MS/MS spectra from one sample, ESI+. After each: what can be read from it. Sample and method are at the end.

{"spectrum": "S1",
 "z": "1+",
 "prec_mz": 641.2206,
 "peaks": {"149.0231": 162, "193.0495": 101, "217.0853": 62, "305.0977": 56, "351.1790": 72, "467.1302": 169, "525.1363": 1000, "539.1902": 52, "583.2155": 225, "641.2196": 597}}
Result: Likely formula C31H38O13 ([M+Na]+, ion C31H38NaO13+). Retention 17.0 min.
Peak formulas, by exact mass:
641.2196 = C31H38NaO13+ precursor
539.1902 = C29H31O10+
525.1363 = C25H26NaO11+
467.1302 = C23H24NaO9+
351.1790 = C19H27O6+
217.0853 = C13H13O3+
193.0495 = C10H9O4+
149.0231 = C8H5O3+

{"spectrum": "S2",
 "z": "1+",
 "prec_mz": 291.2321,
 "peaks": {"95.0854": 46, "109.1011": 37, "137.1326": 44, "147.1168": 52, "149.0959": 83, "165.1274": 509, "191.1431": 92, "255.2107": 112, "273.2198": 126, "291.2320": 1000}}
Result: The ion is C19H31O2+. Retention 17.0 min.
Peak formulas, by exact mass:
291.2320 = C19H31O2+ precursor
255.2107 = C19H27+
191.1431 = C13H19O+
165.1274 = C11H17O+
149.0959 = C10H13O+
147.1168 = C11H15+
137.1326 = C10H17+
109.1011 = C8H13+
95.0854 = C7H11+

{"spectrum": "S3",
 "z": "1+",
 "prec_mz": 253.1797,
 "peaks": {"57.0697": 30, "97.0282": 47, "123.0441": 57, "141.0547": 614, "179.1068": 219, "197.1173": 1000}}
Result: Likely formula C15H24O3 ([M+H]+, ion C15H25O3+). Retention 17.1 min.
Candidates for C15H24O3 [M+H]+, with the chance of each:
5,7-ditert-butyl-8-oxabicyclo[3.2.1]octane-3,6-dione, CC(C)(C)C1C(=O)C2(C(C)(C)C)CC(=O)CC1O2 9%
CC(C)(C)CC(=O)C=CC=CC(=O)OC(C)(C)C (in silico) 4%
not listed 87%
Peak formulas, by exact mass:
197.1173 = C11H17O3+
179.1068 = C11H15O2+
141.0547 = C7H9O3+
123.0441 = C7H7O2+
97.0282 = C5H5O2+

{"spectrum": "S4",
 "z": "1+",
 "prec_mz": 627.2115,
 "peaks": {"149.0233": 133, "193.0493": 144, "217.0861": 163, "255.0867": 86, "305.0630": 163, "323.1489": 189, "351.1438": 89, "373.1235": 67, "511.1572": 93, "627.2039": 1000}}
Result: Not annotated. Retention 17.1 min.

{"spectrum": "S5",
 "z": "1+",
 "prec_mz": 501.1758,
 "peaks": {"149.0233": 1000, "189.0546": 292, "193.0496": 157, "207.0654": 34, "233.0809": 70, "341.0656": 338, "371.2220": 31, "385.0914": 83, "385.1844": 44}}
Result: The ion is C26H29O10+. Retention 17.2 min.
Peak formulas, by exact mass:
385.0914 = C20H17O8+
341.0656 = C18H13O7+
233.0809 = C13H13O4+
193.0496 = C10H9O4+
189.0546 = C11H9O3+
149.0233 = C8H5O3+

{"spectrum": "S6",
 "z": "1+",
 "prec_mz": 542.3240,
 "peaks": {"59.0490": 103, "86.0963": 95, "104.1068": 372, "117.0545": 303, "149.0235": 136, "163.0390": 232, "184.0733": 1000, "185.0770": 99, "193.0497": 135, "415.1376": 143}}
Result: Lipid: LPC 20:5 (C28H48NO7P, [M+H]+). Retention 17.2 min.
Peak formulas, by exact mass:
193.0497 = C10H9O4+
184.0733 = C5H15NO4P+
163.0390 = C9H7O3+
149.0235 = C8H5O3+
117.0545 = C5H9O3+
104.1068 = C5H14NO+
86.0963 = C5H12N+
59.0490 = C3H7O+

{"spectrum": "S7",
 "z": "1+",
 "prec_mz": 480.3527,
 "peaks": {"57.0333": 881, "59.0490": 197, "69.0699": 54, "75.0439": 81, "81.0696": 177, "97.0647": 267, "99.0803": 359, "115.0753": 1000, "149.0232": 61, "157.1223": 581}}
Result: Likely formula C24H46O8 ([M+NH4]+, ion C24H50NO8+). Retention 17.3 min.
Peak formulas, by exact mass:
157.1223 = C9H17O2+
149.0232 = C8H5O3+
115.0753 = C6H11O2+
99.0803 = C6H11O+
97.0647 = C6H9O+
81.0696 = C6H9+
75.0439 = C3H7O2+
69.0699 = C5H9+
59.0490 = C3H7O+
57.0333 = C3H5O+

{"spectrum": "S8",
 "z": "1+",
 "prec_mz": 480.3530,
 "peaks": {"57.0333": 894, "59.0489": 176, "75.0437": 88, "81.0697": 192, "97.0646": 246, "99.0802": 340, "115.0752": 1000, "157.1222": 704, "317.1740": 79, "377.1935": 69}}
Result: Likely formula C24H46O8 ([M+NH4]+, ion C24H50NO8+). Retention 17.3 min.
Peak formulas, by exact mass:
157.1222 = C9H17O2+
115.0752 = C6H11O2+
99.0802 = C6H11O+
97.0646 = C6H9O+
81.0697 = C6H9+
75.0437 = C3H7O2+
59.0489 = C3H7O+
57.0333 = C3H5O+

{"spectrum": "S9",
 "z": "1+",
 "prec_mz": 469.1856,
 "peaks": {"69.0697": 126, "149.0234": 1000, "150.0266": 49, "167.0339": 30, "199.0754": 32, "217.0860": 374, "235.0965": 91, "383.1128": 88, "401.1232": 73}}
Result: Best ion formula, uncertain: C26H29O8+. Retention 17.4 min.
Peak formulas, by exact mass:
401.1232 = C21H21O8+
383.1128 = C21H19O7+
235.0965 = C13H15O4+
217.0860 = C13H13O3+
149.0234 = C8H5O3+
69.0697 = C5H9+

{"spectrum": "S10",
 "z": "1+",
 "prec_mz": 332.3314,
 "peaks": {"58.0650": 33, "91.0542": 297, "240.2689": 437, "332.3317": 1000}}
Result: [M]+ of C23H42N: Benzyl-dimethyl-tetradecylammonium, CCCCCCCCCCCCCC[N+](C)(C)Cc1ccccc1, or an isomer much like it. Likely class: Benzene and substituted derivatives. Retention 17.4 min.
Candidates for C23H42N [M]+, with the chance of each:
Benzyl-dimethyl-tetradecylammonium, CCCCCCCCCCCCCC[N+](C)(C)Cc1ccccc1 95%
not listed 5%
Peak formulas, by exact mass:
332.3317 = C23H42N+ precursor
240.2689 = C16H34N+
91.0542 = C7H7+
58.0650 = C3H8N+

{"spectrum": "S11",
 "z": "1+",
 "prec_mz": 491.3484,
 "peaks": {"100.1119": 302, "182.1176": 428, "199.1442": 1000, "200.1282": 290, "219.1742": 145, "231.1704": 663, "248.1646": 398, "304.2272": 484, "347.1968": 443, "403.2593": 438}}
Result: Likely formula C28H46N2O5 ([M+H]+, ion C28H47N2O5+). Retention 17.4 min.
Candidates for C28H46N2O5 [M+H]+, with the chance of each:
COC(=O)CCC(=O)NCCCCCCNC(=O)CCc1cc(C(C)(C)C)c(O)c(C(C)(C)C)c1 (in silico) 13%
not listed 87%
Peak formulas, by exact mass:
403.2593 = C23H35N2O4+
347.1968 = C19H27N2O4+
304.2272 = C19H30NO2+
248.1646 = C15H22NO2+
231.1704 = C11H23N2O3+
219.1742 = C15H23O+
200.1282 = C10H18NO3+
199.1442 = C10H19N2O2+
182.1176 = C10H16NO2+
100.1119 = C6H14N+

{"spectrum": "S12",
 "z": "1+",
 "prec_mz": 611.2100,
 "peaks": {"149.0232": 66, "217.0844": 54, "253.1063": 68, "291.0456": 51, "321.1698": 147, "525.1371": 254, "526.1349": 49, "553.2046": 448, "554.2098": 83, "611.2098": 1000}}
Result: Likely formula C30H36O12 ([M+Na]+, ion C30H36NaO12+). Retention 17.5 min.
Peak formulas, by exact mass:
611.2098 = C30H36NaO12+ precursor
321.1698 = C18H25O5+
253.1063 = C13H17O5+
149.0232 = C8H5O3+

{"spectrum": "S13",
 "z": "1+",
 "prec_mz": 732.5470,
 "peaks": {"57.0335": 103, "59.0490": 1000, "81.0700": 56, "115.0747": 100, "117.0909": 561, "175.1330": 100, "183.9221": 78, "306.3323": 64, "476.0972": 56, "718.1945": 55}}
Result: PPG (12), CC(O)COC(C)COC(C)COC(C)COC(C)COC(C)COC(C)COC(C)COC(C)COC(C)COC(C)COC(C)CO; C36H74O13, [M+NH4]+. No standard was run. Likely class: Organooxygen compounds. Retention 17.5 min.
Candidates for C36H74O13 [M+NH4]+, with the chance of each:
PPG (12), CC(O)COC(C)COC(C)COC(C)COC(C)COC(C)COC(C)COC(C)COC(C)COC(C)COC(C)COC(C)CO 93%
not listed 7%
Peak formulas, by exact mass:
175.1330 = C9H19O3+
117.0909 = C6H13O2+
115.0747 = C6H11O2+
81.0700 = C6H9+
59.0490 = C3H7O+
57.0335 = C3H5O+

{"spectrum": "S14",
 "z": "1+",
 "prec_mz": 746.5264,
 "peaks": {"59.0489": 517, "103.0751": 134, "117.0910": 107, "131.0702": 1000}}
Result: Likely formula C36H72O14 ([M+NH4]+, ion C36H76NO14+). Likely class: Organooxygen compounds. Retention 17.6 min.
Candidates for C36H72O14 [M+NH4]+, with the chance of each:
CC(O)COC(C)COC(C)COC(C)COC(C)COC(C)COC(C)COC(C)COC(C)COC(C)COC(C)COCCC(=O)O 16%
not listed 84%
Peak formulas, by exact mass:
131.0702 = C6H11O3+
117.0910 = C6H13O2+
103.0751 = C5H11O2+
59.0489 = C3H7O+

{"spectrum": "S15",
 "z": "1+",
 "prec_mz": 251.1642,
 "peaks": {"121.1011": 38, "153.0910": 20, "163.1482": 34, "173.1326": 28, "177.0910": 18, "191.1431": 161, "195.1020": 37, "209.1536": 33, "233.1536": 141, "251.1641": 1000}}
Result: Likely formula C15H22O3 ([M+H]+, ion C15H23O3+). Retention 17.6 min.
Peak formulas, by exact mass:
251.1641 = C15H23O3+ precursor
233.1536 = C15H21O2+
209.1536 = C13H21O2+
195.1020 = C11H15O3+
191.1431 = C13H19O+
177.0910 = C11H13O2+
173.1326 = C13H17+
163.1482 = C12H19+
153.0910 = C9H13O2+
121.1011 = C9H13+

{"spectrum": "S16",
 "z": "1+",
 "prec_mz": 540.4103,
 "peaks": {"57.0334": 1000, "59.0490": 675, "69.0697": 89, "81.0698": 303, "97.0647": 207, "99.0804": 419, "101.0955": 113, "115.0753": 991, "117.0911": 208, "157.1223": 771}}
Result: Likely formula C27H54O9 ([M+NH4]+, ion C27H58NO9+). Likely class: Organooxygen compounds. Retention 17.6 min.
Candidates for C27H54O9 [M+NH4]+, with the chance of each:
C=CCOCC(C)OCC(C)OCC(C)OCC(C)OCC(C)OCC(C)OCC(C)OCC(C)O (in silico) 19%
C=CCOC(C)COC(C)COC(C)COC(C)COC(C)COC(C)COC(C)COC(C)CO (in silico) 3%
not listed 78%
Peak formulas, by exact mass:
157.1223 = C9H17O2+
117.0911 = C6H13O2+
115.0753 = C6H11O2+
101.0955 = C6H13O+
99.0804 = C6H11O+
97.0647 = C6H9O+
81.0698 = C6H9+
69.0697 = C5H9+
59.0490 = C3H7O+
57.0334 = C3H5O+

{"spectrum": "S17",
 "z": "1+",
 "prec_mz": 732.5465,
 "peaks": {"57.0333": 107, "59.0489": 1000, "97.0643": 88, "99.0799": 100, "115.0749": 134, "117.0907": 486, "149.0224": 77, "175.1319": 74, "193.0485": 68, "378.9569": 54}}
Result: PPG (12), CC(O)COC(C)COC(C)COC(C)COC(C)COC(C)COC(C)COC(C)COC(C)COC(C)COC(C)COC(C)CO; C36H74O13, [M+NH4]+. No standard was run. Likely class: Organooxygen compounds. Retention 17.7 min.
Candidates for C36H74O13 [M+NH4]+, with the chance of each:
PPG (12), CC(O)COC(C)COC(C)COC(C)COC(C)COC(C)COC(C)COC(C)COC(C)COC(C)COC(C)COC(C)CO 92%
not listed 8%
Peak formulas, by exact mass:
193.0485 = C10H9O4+
175.1319 = C9H19O3+
149.0224 = C8H5O3+
117.0907 = C6H13O2+
115.0749 = C6H11O2+
99.0799 = C6H11O+
97.0643 = C6H9O+
59.0489 = C3H7O+
57.0333 = C3H5O+

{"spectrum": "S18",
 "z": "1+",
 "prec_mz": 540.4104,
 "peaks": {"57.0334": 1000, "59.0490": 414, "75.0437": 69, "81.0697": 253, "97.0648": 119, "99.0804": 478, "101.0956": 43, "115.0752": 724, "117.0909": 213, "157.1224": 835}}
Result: Likely formula C27H54O9 ([M+NH4]+, ion C27H58NO9+). Likely class: Organooxygen compounds. Retention 17.8 min.
Candidates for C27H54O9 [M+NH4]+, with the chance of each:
C=CCOCC(C)OCC(C)OCC(C)OCC(C)OCC(C)OCC(C)OCC(C)OCC(C)O (in silico) 19%
C=CCOC(C)COC(C)COC(C)COC(C)COC(C)COC(C)COC(C)COC(C)CO (in silico) 3%
not listed 78%
Peak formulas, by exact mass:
157.1224 = C9H17O2+
117.0909 = C6H13O2+
115.0752 = C6H11O2+
101.0956 = C6H13O+
99.0804 = C6H11O+
97.0648 = C6H9O+
81.0697 = C6H9+
75.0437 = C3H7O2+
59.0490 = C3H7O+
57.0334 = C3H5O+

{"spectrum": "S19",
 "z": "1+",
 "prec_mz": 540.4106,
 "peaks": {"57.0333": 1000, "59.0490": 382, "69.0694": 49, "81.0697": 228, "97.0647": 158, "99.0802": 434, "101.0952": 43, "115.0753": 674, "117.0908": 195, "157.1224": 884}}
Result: Likely formula C27H54O9 ([M+NH4]+, ion C27H58NO9+). Likely class: Organooxygen compounds. Retention 17.8 min.
Candidates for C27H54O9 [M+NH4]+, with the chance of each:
C=CCOCC(C)OCC(C)OCC(C)OCC(C)OCC(C)OCC(C)OCC(C)OCC(C)O (in silico) 19%
C=CCOC(C)COC(C)COC(C)COC(C)COC(C)COC(C)COC(C)COC(C)CO (in silico) 3%
not listed 78%
Peak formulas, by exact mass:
157.1224 = C9H17O2+
117.0908 = C6H13O2+
115.0753 = C6H11O2+
101.0952 = C6H13O+
99.0802 = C6H11O+
97.0647 = C6H9O+
81.0697 = C6H9+
69.0694 = C5H9+
59.0490 = C3H7O+
57.0333 = C3H5O+

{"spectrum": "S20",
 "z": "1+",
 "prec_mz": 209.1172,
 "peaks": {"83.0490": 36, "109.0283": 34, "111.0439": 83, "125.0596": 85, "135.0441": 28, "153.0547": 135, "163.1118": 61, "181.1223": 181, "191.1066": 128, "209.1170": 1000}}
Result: The ion is C12H17O3+. Retention 17.8 min.
Peak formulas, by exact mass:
209.1170 = C12H17O3+ precursor
191.1066 = C12H15O2+
181.1223 = C11H17O2+
163.1118 = C11H15O+
153.0547 = C8H9O3+
135.0441 = C8H7O2+
125.0596 = C7H9O2+
111.0439 = C6H7O2+
109.0283 = C6H5O2+
83.0490 = C5H7O+

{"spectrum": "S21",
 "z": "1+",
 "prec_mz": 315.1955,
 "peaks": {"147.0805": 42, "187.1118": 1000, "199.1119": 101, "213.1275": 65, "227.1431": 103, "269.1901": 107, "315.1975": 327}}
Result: [M+H]+, C20H26O3, CC(C)c1ccc2c(c1)C(=O)CC1C(C)(C(=O)O)CCCC21C, 1,4a-dimethyl-9-oxo-7-propan-2-yl-3,4,10,10a-tetrahydro-2H-phenanthrene-1-carboxylic acid [level 2]. Belongs to Prenol lipids. Retention 18.0 min.
Peak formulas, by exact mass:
315.1975 = C20H27O3+ precursor
269.1901 = C19H25O+
227.1431 = C16H19O+
213.1275 = C15H17O+
199.1119 = C14H15O+
187.1118 = C13H15O+
147.0805 = C10H11O+

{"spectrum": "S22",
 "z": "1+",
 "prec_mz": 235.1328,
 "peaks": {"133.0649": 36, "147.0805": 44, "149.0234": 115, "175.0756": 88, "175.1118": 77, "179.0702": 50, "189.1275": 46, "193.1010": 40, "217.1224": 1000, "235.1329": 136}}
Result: Likely formula C14H18O3 ([M+H]+, ion C14H19O3+). Retention 18.0 min.
Peak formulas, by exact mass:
235.1329 = C14H19O3+ precursor
217.1224 = C14H17O2+
189.1275 = C13H17O+
179.0702 = C10H11O3+
175.1118 = C12H15O+
175.0756 = C11H11O2+
149.0234 = C8H5O3+
147.0805 = C10H11O+

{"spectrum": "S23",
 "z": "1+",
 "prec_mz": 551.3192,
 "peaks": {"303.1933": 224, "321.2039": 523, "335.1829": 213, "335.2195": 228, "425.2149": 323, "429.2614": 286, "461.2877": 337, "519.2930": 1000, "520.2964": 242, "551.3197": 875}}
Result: Likely formula C28H48O9 ([M+Na]+, ion C28H48NaO9+). Retention 18.2 min.
Peak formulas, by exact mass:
551.3197 = C28H48NaO9+ precursor
519.2930 = C27H44NaO8+
461.2877 = C25H42NaO6+
429.2614 = C24H38NaO5+
425.2149 = C20H34NaO8+
335.2195 = C18H32NaO4+
335.1829 = C17H28NaO5+
321.2039 = C17H30NaO4+
303.1933 = C17H28NaO3+

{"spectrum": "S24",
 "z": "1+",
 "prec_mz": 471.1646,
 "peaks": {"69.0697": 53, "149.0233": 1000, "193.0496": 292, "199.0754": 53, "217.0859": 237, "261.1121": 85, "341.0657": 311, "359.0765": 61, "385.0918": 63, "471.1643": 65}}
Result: The ion is C25H27O9+. May be an in-source fragment. Retention 18.2 min.
Peak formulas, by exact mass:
471.1643 = C25H27O9+ precursor
385.0918 = C20H17O8+
359.0765 = C18H15O8+
341.0657 = C18H13O7+
261.1121 = C15H17O4+
217.0859 = C13H13O3+
199.0754 = C13H11O2+
193.0496 = C10H9O4+
149.0233 = C8H5O3+
69.0697 = C5H9+

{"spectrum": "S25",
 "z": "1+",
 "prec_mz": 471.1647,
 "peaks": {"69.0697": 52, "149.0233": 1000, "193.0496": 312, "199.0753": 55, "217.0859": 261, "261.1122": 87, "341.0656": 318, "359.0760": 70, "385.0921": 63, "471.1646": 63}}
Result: The ion is C25H27O9+. May be an in-source fragment. Retention 18.2 min.
Peak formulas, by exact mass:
471.1646 = C25H27O9+ precursor
385.0921 = C20H17O8+
359.0760 = C18H15O8+
341.0656 = C18H13O7+
261.1122 = C15H17O4+
217.0859 = C13H13O3+
199.0753 = C13H11O2+
193.0496 = C10H9O4+
149.0233 = C8H5O3+
69.0697 = C5H9+

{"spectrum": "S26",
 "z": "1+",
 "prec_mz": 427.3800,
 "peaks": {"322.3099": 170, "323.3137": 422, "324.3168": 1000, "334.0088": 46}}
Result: No confident match or formula. Retention 18.3 min.

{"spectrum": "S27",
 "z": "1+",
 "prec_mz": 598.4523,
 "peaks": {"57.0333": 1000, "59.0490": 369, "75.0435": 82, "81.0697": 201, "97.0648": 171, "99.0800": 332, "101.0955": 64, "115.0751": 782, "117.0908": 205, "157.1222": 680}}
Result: Likely formula C30H60O10 ([M+NH4]+, ion C30H64NO10+). Likely class: Organooxygen compounds. Retention 18.5 min.
Candidates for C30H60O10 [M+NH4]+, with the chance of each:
C=CCOCC(C)OCC(C)OCC(C)OCC(C)OCC(C)OCC(C)OCC(C)OCC(C)OCC(C)O (in silico) 18%
C=CCOC(C)COC(C)COC(C)COC(C)COC(C)COC(C)COC(C)COC(C)COC(C)CO (in silico) 5%
not listed 77%
Peak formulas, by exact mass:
157.1222 = C9H17O2+
117.0908 = C6H13O2+
115.0751 = C6H11O2+
101.0955 = C6H13O+
99.0800 = C6H11O+
97.0648 = C6H9O+
81.0697 = C6H9+
75.0435 = C3H7O2+
59.0490 = C3H7O+
57.0333 = C3H5O+

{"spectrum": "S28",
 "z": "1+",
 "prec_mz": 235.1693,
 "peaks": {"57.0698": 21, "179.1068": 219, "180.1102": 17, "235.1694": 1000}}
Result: 3,5-Ditert-butyl-4-hydroxybenzaldehyde, CC(C)(C)c1cc(C=O)cc(C(C)(C)C)c1O; C15H22O2, [M+H]+. No standard was run. Retention 18.5 min.
Candidates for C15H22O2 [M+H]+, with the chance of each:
3,5-Ditert-butyl-4-hydroxybenzaldehyde, CC(C)(C)c1cc(C=O)cc(C(C)(C)C)c1O 91%
3,5-Di-tert-butylsalicylaldehyde, CC(C)(C)c1cc(C=O)c(O)c(C(C)(C)C)c1 5%
not listed 4%
Peak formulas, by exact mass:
235.1694 = C15H23O2+ precursor
179.1068 = C11H15O2+ from *c1cc(C=O)cc(C(C)(C)C)c1O
57.0698 = C4H9+ from *C(C)(C)C

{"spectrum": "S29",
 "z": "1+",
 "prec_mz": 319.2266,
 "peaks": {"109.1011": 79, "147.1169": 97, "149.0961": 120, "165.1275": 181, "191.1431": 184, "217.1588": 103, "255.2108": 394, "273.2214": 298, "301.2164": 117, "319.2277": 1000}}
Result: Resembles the [M+H-H2O]+ spectrum of 7-hydroxy-1,4a-dimethyl-9-oxo-7-propan-2-yl-2,3,4,4b,5,6,10,10a-octahydrophenanthrene-1-carboxylic acid (CC(C)C1(O)C=C2C(=O)CC3C(C)(C(=O)O)CCCC3(C)C2CC1, m/z 317.2111); the precursor differs by +H2. Ion formula C20H31O3+. Most simply two more hydrogens (a reduced form), position undetermined. Treat the relationship as a lead only. Retention 18.6 min.
Peak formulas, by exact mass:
319.2277 = C20H31O3+ precursor
301.2164 = C20H29O2+
273.2214 = C19H29O+
255.2108 = C19H27+
217.1588 = C15H21O+
191.1431 = C13H19O+
165.1275 = C11H17O+
149.0961 = C10H13O+
147.1169 = C11H15+
109.1011 = C8H13+

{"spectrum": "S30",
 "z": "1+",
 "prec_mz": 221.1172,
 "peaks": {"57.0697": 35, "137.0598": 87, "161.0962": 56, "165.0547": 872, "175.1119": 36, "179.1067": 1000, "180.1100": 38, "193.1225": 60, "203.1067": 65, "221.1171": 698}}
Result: The ion is C13H17O3+. Retention 18.6 min.
Peak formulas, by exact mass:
221.1171 = C13H17O3+ precursor
203.1067 = C13H15O2+
193.1225 = C12H17O2+
179.1067 = C11H15O2+
165.0547 = C9H9O3+
161.0962 = C11H13O+
137.0598 = C8H9O2+

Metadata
Source given for the study: environmental samples
Instrument: Q Exactive
Preparation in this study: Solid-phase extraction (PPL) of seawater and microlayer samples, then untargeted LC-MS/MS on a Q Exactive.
Run details: material: dissolved organic matter; extract: solid-phase extraction (PPL); setting: seaspray mesocosm
Data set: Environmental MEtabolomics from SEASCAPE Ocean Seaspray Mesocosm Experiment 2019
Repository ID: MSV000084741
